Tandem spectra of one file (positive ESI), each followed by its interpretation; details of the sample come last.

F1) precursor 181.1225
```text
[181.1226,100] (precursor)
[163.1121,27] (C11H15O+)
[135.1170,21] (C10H15+)
[107.0857,12] (C8H11+)
[125.0599,11] (C7H9O2+)
[121.1014,11] (C9H13+)
[145.1015,7] (C11H13+)
[123.0806,6] (C8H11O+)
[93.0701,6] (C7H9+)
[95.0857,5] (C7H11+)
[139.0754,4] (C8H11O2+)
[83.0494,3]
[140.0683,3]
[121.0650,3] (C8H9O+)
[116.9719,3]
[81.0700,2] (C6H9+)
[135.0804,2]
[79.0546,2] (C6H7+)
[95.0493,2]
[97.0650,2] (C6H9O+)
[109.1012,2] (C8H13+)
[107.0492,2] (C7H7O+)
[153.1276,1] (C10H17O+)
[163.0759,1]
[111.9686,1]
[83.0856,1] (C6H11+)
[119.0858,1] (C9H11+)
[105.0701,1] (C8H9+)
[111.0441,1] (C6H7O2+)
[164.0707,1]
[116.0023,1]
[91.0544,1] (C7H7+)
[111.0805,1]
[149.0967,1]
[134.9967,1]
```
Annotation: C11H16O2, seen as [M+H]+. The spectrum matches Dihydroactinidiolide, CC1(C)CCCC2(C)OC(=O)C=C12 (MSI level 2). (Organoheterocyclic compounds > Benzofurans). RT = 7.9 min

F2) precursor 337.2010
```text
[337.2004,100] (precursor)
[235.1331,56] (C14H19O3+)
[151.0757,23] (C9H11O2+)
[97.0287,15] (C5H5O2+)
[189.1275,10] (C13H17O+)
[207.1381,10] (C13H19O2+)
[305.1746,9] (C18H25O4+)
[123.0805,6] (C8H11O+)
[119.0858,6] (C9H11+)
[293.1722,5]
[319.1892,5]
[219.1364,4]
[175.1119,4] (C12H15O+)
[133.1012,3] (C10H13+)
[93.0702,3] (C7H9+)
[217.1231,3] (C14H17O2+)
[173.1330,3] (C13H17+)
[129.0549,3] (C6H9O3+)
[319.1537,3]
[107.0856,2]
[305.1420,2]
[277.1793,2]
[97.0651,2]
[109.0650,2]
[95.0857,2]
[179.1063,2]
[179.0706,2]
[111.0806,2]
[213.1282,2]
[145.1014,2]
[135.0802,2]
[81.0701,2]
[147.0807,2]
[109.1015,1]
[157.1014,1]
[131.0859,1]
```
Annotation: Composition C19H29O5+; not identified further. RT = 8.0 min

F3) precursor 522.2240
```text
[150.0916,100] (C9H12NO+)
[341.1504,46] (C19H21N2O4+)
[283.1440,42] (C17H19N2O2+)
[146.0603,30] (C9H8NO+)
[313.1545,18] (C18H21N2O3+)
[140.0684,17]
[504.2134,17] (C28H30N3O6+)
[257.1286,11] (C15H17N2O2+)
[367.1325,11] (C25H19O3+)
[239.1185,10] (C15H15N2O+)
[108.0809,10] (C7H10N+)
[329.1498,9] (C18H21N2O4+)
[339.1354,9] (C19H19N2O4+)
[255.1484,9]
[309.1209,9]
[122.0965,8] (C8H12N+)
[478.2337,8] (C27H32N3O5+)
[267.1136,7] (C16H15N2O2+)
[327.1345,7] (C18H19N2O4+)
[134.0602,7] (C8H8NO+)
[281.1283,6] (C17H17N2O2+)
[265.0968,5] (C16H13N2O2+)
[148.0759,5] (C9H10NO+)
[476.2214,5]
[120.0453,4] (C7H6NO+)
[299.1384,3]
[172.0398,3]
[229.1344,3]
[313.1214,2]
[279.1147,2]
[450.2390,2]
```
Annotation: Likely formula C28H31N3O7 ([M+H]+, ion C28H32N3O7+). Likely class: Tetrapyrroles and derivatives. RT = 8.0 min

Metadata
Species: Pseudo-nitzschia galaxiae
Acquired on: Q-Exactive
Study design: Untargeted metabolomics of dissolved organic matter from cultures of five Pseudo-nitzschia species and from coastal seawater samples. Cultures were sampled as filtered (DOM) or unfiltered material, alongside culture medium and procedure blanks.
Run details: extract: filtered (DOM); material: culture dissolved organic matter
Study: Pseudonitzschia Metabolomes
Accession: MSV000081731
